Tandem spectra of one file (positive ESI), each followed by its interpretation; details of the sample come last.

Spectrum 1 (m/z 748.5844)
m/z 67.0551 h 25 annotation C5H7+
m/z 81.0706 h 24 annotation C6H9+
m/z 91.0548 h 20 annotation C7H7+
m/z 93.0705 h 21 annotation C7H9+
m/z 95.0861 h 24 annotation C7H11+
m/z 184.0734 h 100
m/z 185.0770 h 25
m/z 361.2735 h 52
m/z 390.2767 h 62 annotation C24H38O4+•
m/z 609.5242 h 23 annotation C34H74O6P+ loss of C7H9NO2
Assignment: [M+H]+ of PC 33:0, C41H82NO8P (rule-based lipid annotation). It comes off at 18.4 min.

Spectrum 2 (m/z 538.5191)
m/z 167.0552 h 4
m/z 236.2378 h 3
m/z 252.2683 h 11
m/z 264.2686 h 100 annotation C18H34N+
m/z 282.2791 h 12 annotation C18H36NO+
m/z 299.0612 h 4
m/z 301.0596 h 5
m/z 502.5002 h 3
m/z 520.5092 h 88 annotation C34H66NO2+ loss of H2O
m/z 521.1376 h 4
Assignment: [M+H]+ of Cer 18:1;O2/16:0, C34H67NO3 (rule-based lipid annotation). It comes off at 18.4 min.

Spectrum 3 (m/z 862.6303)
m/z 86.0971 h 14 annotation C5H12N+
m/z 125.0001 h 7 annotation C2H6O4P+
m/z 184.0734 h 100
m/z 862.6328 h 40 annotation C50H89NO8P+ (precursor)
Assignment: PC 42:6, C50H88NO8P, [M+H]+; phosphatidylcholine by its class-specific fragments. It comes off at 18.4 min.

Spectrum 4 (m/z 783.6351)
m/z 86.0970 h 12 annotation C5H12N+
m/z 125.0000 h 6 annotation C2H6O4P+
m/z 184.0734 h 100
Assignment: Lipid: SM 40:3;O2 (C45H87N2O6P, [M+H]+). It comes off at 18.4 min.

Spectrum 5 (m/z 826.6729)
m/z 81.0705 h 4
m/z 95.0860 h 4 annotation C7H11+
m/z 252.2685 h 21
m/z 264.2686 h 100 annotation C18H34N+
m/z 282.2790 h 9
m/z 628.6033 h 4
m/z 646.6132 h 21 annotation C42H80NO3+ loss of C6H12O6
m/z 664.6241 h 3
m/z 808.6665 h 51 annotation C48H90NO8+ loss of H2O
Assignment: [M+H]+ of HexCer 42:2;O3, C48H91NO9. (p = 0.93). It comes off at 18.4 min.

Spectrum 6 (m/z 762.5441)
m/z 67.0550 h 16 annotation C5H7+
m/z 79.0549 h 14 annotation C6H7+
m/z 81.0705 h 15 annotation C6H9+
m/z 91.0548 h 12 annotation C7H7+
m/z 93.0705 h 15 annotation C7H9+
m/z 184.0734 h 100
m/z 185.0769 h 16
m/z 186.0777 h 16
m/z 379.2799 h 14
m/z 623.5338 h 12
Assignment: ether phosphatidylcholine; PC O-36:7; C44H76NO7P; [M+H]+. Sum composition; the individual chains are not resolved. It comes off at 18.4 min.

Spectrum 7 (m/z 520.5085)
m/z 82.0659 h 3
m/z 95.0862 h 3
m/z 236.2371 h 4
m/z 252.2691 h 8 annotation C17H34N+
m/z 264.2686 h 93 annotation C18H34N+
m/z 282.2789 h 12
m/z 502.4962 h 3
m/z 520.5092 h 100 annotation C34H66NO2+ (precursor)
Assignment: Composition C34H66NO2+; not identified further. (p = 1.00). It comes off at 18.4 min.

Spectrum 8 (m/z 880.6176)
m/z 252.2684 h 19
m/z 264.2686 h 100 annotation C18H34N+
m/z 282.2790 h 9
m/z 620.5973 h 11
m/z 638.6088 h 3
m/z 782.6507 h 62 annotation C46H88NO8+ loss of H2O4S
m/z 800.6622 h 5 annotation C46H90NO9+ loss of SO3
m/z 862.6086 h 4
Assignment: Likely formula C46H89NO12S ([M+H]+, ion C46H90NO12S+). (p = 0.98). It comes off at 18.4 min.

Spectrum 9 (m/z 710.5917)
m/z 252.2685 h 12
m/z 264.2687 h 100 annotation C18H34N+
m/z 282.2790 h 9
m/z 710.5930 h 61 annotation C42H80NO7+ (precursor)
Assignment: Likely formula C42H81NO8 ([M+H-H2O]+, ion C42H80NO7+). (p = 0.98). It comes off at 18.4 min.

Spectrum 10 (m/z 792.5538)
m/z 57.0700 h 23 annotation C4H9+
m/z 67.0542 h 19 annotation C5H7+
m/z 71.0855 h 23 annotation C5H11+
m/z 79.0540 h 17 annotation C6H7+
m/z 81.0696 h 22 annotation C6H9+
m/z 91.0548 h 23 annotation C7H7+
m/z 93.0704 h 17 annotation C7H9+
m/z 95.0860 h 25 annotation C7H11+
m/z 651.5346 h 91
m/z 792.5540 h 100 annotation C45H79NO8P+ (precursor)
Assignment: Fragments are those of a phosphatidylethanolamine. Mass fits PE 40:6, C45H78NO8P, as [M+H]+. It comes off at 18.5 min.

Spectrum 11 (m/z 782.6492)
m/z 67.0543 h 3
m/z 81.0705 h 4
m/z 86.0970 h 4
m/z 95.0860 h 5 annotation C7H11+
m/z 184.0733 h 30
m/z 252.2685 h 18
m/z 264.2686 h 100 annotation C18H34N+
m/z 282.2790 h 7
m/z 602.5877 h 4 annotation C40H76NO2+ loss of C6H12O6
m/z 782.6605 h 57 annotation C46H88NO8+ (precursor)
Assignment: Head-group and chain ions give hexosylceramide: HexCer 18:1;O2/22:1, C46H87NO8, [M+H]+. May be an in-source fragment of scan 8. It comes off at 18.5 min.

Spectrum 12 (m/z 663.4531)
m/z 57.0703 h 8 annotation C4H9+
m/z 327.0780 h 5 annotation C18H16O4P+
m/z 383.1405 h 25
m/z 439.2033 h 71 annotation C26H32O4P+
m/z 495.2660 h 83 annotation C30H40O4P+ loss of C12H24
m/z 551.3293 h 5 annotation C34H48O4P+ loss of C8H16
m/z 607.3912 h 13 annotation C38H56O4P+ loss of C4H8
m/z 663.4536 h 100 annotation C42H64O4P+ (precursor)
Assignment: Composition C42H64O4P+; not identified further. Likely class: Organic phosphoric acids and derivatives. (p = 1.00). It comes off at 18.5 min.

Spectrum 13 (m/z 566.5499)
m/z 252.2697 h 11 annotation C17H34N+
m/z 264.2687 h 100 annotation C18H34N+
m/z 282.2786 h 11
m/z 548.5405 h 88 annotation C36H70NO2+ loss of H2O
m/z 566.5484 h 6 annotation C36H72NO3+ (precursor)
Assignment: Head-group and chain ions give ceramide: Cer 18:1;O2/18:0, C36H71NO3, [M+H]+. It comes off at 18.5 min.

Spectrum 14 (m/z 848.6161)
m/z 86.0970 h 15 annotation C5H12N+
m/z 125.0001 h 8 annotation C2H6O4P+
m/z 184.0734 h 100
m/z 185.0770 h 11
Assignment: Composition C49H87NO8P+; not identified further. (p = 0.99). It comes off at 18.5 min.

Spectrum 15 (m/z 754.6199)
m/z 95.0860 h 3
m/z 252.2686 h 12 annotation C17H34N+
m/z 264.2686 h 100 annotation C18H34N+
m/z 282.2789 h 12
m/z 574.5558 h 17 annotation C38H72NO2+ loss of C6H12O6
m/z 592.5661 h 6
m/z 736.6078 h 37
Assignment: Fragments are those of a hexosylceramide. Mass fits HexCer 18:1;O2/20:1, C44H83NO8, as [M+H]+. It comes off at 18.5 min.

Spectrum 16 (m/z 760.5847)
m/z 86.0970 h 12 annotation C5H12N+
m/z 124.9999 h 5 annotation C2H6O4P+
m/z 184.0734 h 100
m/z 760.5851 h 37 annotation C42H83NO8P+ (precursor)
Assignment: PC 34:1, C42H82NO8P, [M+H]+; phosphatidylcholine by its class-specific fragments. It comes off at 18.5 min.

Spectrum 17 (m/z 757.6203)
m/z 86.0971 h 12 annotation C5H12N+
m/z 125.0000 h 5 annotation C2H6O4P+
m/z 184.0735 h 100
m/z 757.6236 h 31 annotation C43H86N2O6P+ (precursor)
Assignment: Fragments are those of a sphingomyelin. Mass fits SM 38:2;O2, C43H85N2O6P, as [M+H]+. It comes off at 18.5 min.

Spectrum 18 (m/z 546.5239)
m/z 82.0657 h 4
m/z 250.2529 h 11
m/z 262.2530 h 100 annotation C18H32N+
m/z 280.2633 h 12
m/z 528.5120 h 5
m/z 546.5245 h 100 annotation C36H68NO2+ (precursor)
Assignment: Composition C36H68NO2+; not identified further. (p = 1.00). It comes off at 18.5 min.

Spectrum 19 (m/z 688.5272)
m/z 57.0708 h 17 annotation C4H9+
m/z 69.0707 h 16 annotation C5H9+
m/z 81.0706 h 18 annotation C6H9+
m/z 95.0861 h 24 annotation C7H11+
m/z 299.2582 h 38 annotation C18H35O3+
m/z 325.2738 h 29 annotation C20H37O3+
m/z 364.2611 h 23 annotation C18H39NO4P+
m/z 390.2765 h 29
m/z 547.5090 h 21 annotation C36H67O3+ loss of C2H8NO4P
m/z 688.5275 h 100 annotation C38H75NO7P+ (precursor)
Assignment: Likely formula C38H74NO7P ([M+H]+, ion C38H75NO7P+). (p = 0.95). It comes off at 18.5 min.

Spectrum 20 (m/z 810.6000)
m/z 86.0970 h 14 annotation C5H12N+
m/z 125.0000 h 6 annotation C2H6O4P+
m/z 184.0735 h 100
m/z 252.2686 h 4
m/z 264.2686 h 34 annotation C18H34N+
m/z 282.2789 h 4
m/z 630.6185 h 5 annotation C42H80NO2+ loss of C4H5O6P
m/z 792.6713 h 11
m/z 810.5981 h 30 annotation C46H85NO8P+ (precursor)
Assignment: Lipid: PC 38:4 (C46H84NO8P, [M+H]+). It comes off at 18.5 min.

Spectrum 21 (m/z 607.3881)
m/z 57.0708 h 10 annotation C4H9+
m/z 327.0777 h 12
m/z 383.1404 h 41
m/z 439.2032 h 67 annotation C26H32O4P+ loss of C12H24
m/z 495.2658 h 45 annotation C30H40O4P+ loss of C8H16
m/z 551.3282 h 14
m/z 607.3911 h 100 annotation C38H56O4P+ (precursor)
Assignment: Likely formula C38H55O4P ([M+H]+, ion C38H56O4P+). (p = 0.97). It comes off at 18.5 min.
Chance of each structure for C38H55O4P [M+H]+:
CC(C)(C)c1ccc(OP(=O)(Oc2ccc(C(C)(C)C)cc2C(C)(C)C)Oc2ccc(C(C)(C)C)cc2C(C)(C)C)cc1 (in silico) 0.15
(2-tert-butylphenyl) bis(2,4-ditert-butylphenyl) phosphate, CC(C)(C)c1ccc(OP(=O)(Oc2ccccc2C(C)(C)C)Oc2ccc(C(C)(C)C)cc2C(C)(C)C)c(C(C)(C)C)c1 0.14
not listed 0.71

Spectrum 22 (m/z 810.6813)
m/z 86.0970 h 13
m/z 125.0000 h 6
m/z 184.0734 h 96
m/z 252.2684 h 11
m/z 264.2687 h 100 annotation C18H34N+
m/z 282.2790 h 11
m/z 630.6182 h 15
m/z 648.6287 h 5
m/z 792.6714 h 32 annotation C48H90NO7+ loss of H2O
Assignment: Level 3: HexCer 18:1;O2/24:1 | C48H91NO8 | [M+H]+. It comes off at 18.5 min.

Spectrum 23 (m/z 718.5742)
m/z 86.0970 h 12 annotation C5H12N+
m/z 95.0860 h 3
m/z 125.0000 h 5 annotation C2H6O4P+
m/z 184.0735 h 100
m/z 577.5189 h 13
m/z 718.5738 h 41 annotation C40H81NO7P+ (precursor)
Assignment: Level 3: PC O-32:1 | C40H80NO7P | [M+H]+. It comes off at 18.6 min.

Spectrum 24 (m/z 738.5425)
m/z 67.0551 h 22 annotation C5H7+
m/z 81.0706 h 21 annotation C6H9+
m/z 91.0548 h 18 annotation C7H7+
m/z 93.0704 h 20 annotation C7H9+
m/z 95.0861 h 20 annotation C7H11+
m/z 280.2999 h 20 annotation C19H38N+
m/z 361.2736 h 53
m/z 378.2766 h 62 annotation C23H38O4+•
m/z 597.5247 h 20 annotation C40H69O3+ loss of C2H8NO4P
m/z 738.5430 h 100 annotation C42H77NO7P+ (precursor)
Assignment: Composition C42H77NO7P+; not identified further. Likely class: Glycerophospholipids. (p = 0.99). It comes off at 18.6 min.

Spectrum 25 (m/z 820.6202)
m/z 86.0970 h 14 annotation C5H12N+
m/z 125.0000 h 6 annotation C2H6O4P+
m/z 184.0734 h 100
m/z 679.5654 h 3
m/z 820.6194 h 39 annotation C48H87NO7P+ (precursor)
Assignment: Level 3: PC O-40:6 | C48H86NO7P | [M+H]+. Only the total of carbons and double bonds is known. It comes off at 18.6 min.

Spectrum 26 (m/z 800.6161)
m/z 67.0550 h 7 annotation C5H7+
m/z 81.0705 h 6 annotation C6H9+
m/z 86.0970 h 14 annotation C5H12N+
m/z 91.0547 h 5 annotation C7H7+
m/z 125.0000 h 7 annotation C2H6O4P+
m/z 184.0733 h 100
m/z 185.0769 h 22
m/z 186.0778 h 7
m/z 390.2765 h 11 annotation C24H38O4+•
m/z 413.3044 h 7 annotation C20H46O6P+
Assignment: Composition C45H87NO8P+; not identified further. (p = 1.00). It comes off at 18.6 min.

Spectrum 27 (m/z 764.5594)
m/z 67.0542 h 7 annotation C5H7+
m/z 81.0696 h 7 annotation C6H9+
m/z 86.0970 h 11 annotation C5H12N+
m/z 91.0548 h 6 annotation C7H7+
m/z 93.0704 h 6 annotation C7H9+
m/z 95.0861 h 7 annotation C7H11+
m/z 125.0000 h 5 annotation C2H6O4P+
m/z 184.0734 h 100
m/z 361.2737 h 9 annotation C23H37O3+
m/z 404.2924 h 11 annotation C21H43NO4P+
Assignment: ether phosphatidylcholine; PC O-36:6; C44H78NO7P; [M+H]+. It comes off at 18.6 min.

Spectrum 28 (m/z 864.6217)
m/z 184.0733 h 15
m/z 252.2684 h 12
m/z 264.2686 h 100 annotation C18H34N+
m/z 282.2790 h 11
m/z 604.6023 h 8
m/z 622.6130 h 5
m/z 766.6555 h 45 annotation C46H88NO7+ loss of H2O4S
m/z 784.6663 h 10 annotation C46H90NO8+ loss of SO3
Assignment: Likely formula C46H89NO11S ([M+H]+, ion C46H90NO11S+). (p = 0.95). It comes off at 18.6 min.

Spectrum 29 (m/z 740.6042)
m/z 57.0699 h 6 annotation C4H9+
m/z 81.0695 h 7 annotation C6H9+
m/z 95.0850 h 7 annotation C7H11+
m/z 250.2530 h 7 annotation C17H32N+
m/z 252.2686 h 17 annotation C17H34N+
m/z 264.2686 h 100 annotation C18H34N+
m/z 278.2845 h 12 annotation C19H36N+
m/z 282.2791 h 7
m/z 599.5393 h 11
m/z 740.6075 h 76 annotation C43H82NO8+ (precursor)
Assignment: hexosylceramide; HexCer 18:1;O2/19:1; C43H81NO8; [M+H]+. It comes off at 18.6 min.

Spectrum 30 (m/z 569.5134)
m/z 57.0708 h 25 annotation C4H9+
m/z 71.0863 h 20 annotation C5H11+
m/z 81.0705 h 9 annotation C6H9+
m/z 83.0862 h 8 annotation C6H11+
m/z 85.1018 h 14 annotation C6H13+
m/z 95.0860 h 15 annotation C7H11+
m/z 109.1016 h 8 annotation C8H13+
m/z 285.2423 h 9
m/z 313.2737 h 100 annotation C19H37O3+
m/z 551.5032 h 55
Assignment: Likely formula C35H68O5 ([M+H]+, ion C35H69O5+). (p = 1.00). It comes off at 18.7 min.

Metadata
Organism: Mus musculus
Instrument: Q Exactive
Material: whole brain
Method: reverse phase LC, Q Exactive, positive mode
Extract: chloroform lipid extract, 3x diluted
Genotype: wild type
Title: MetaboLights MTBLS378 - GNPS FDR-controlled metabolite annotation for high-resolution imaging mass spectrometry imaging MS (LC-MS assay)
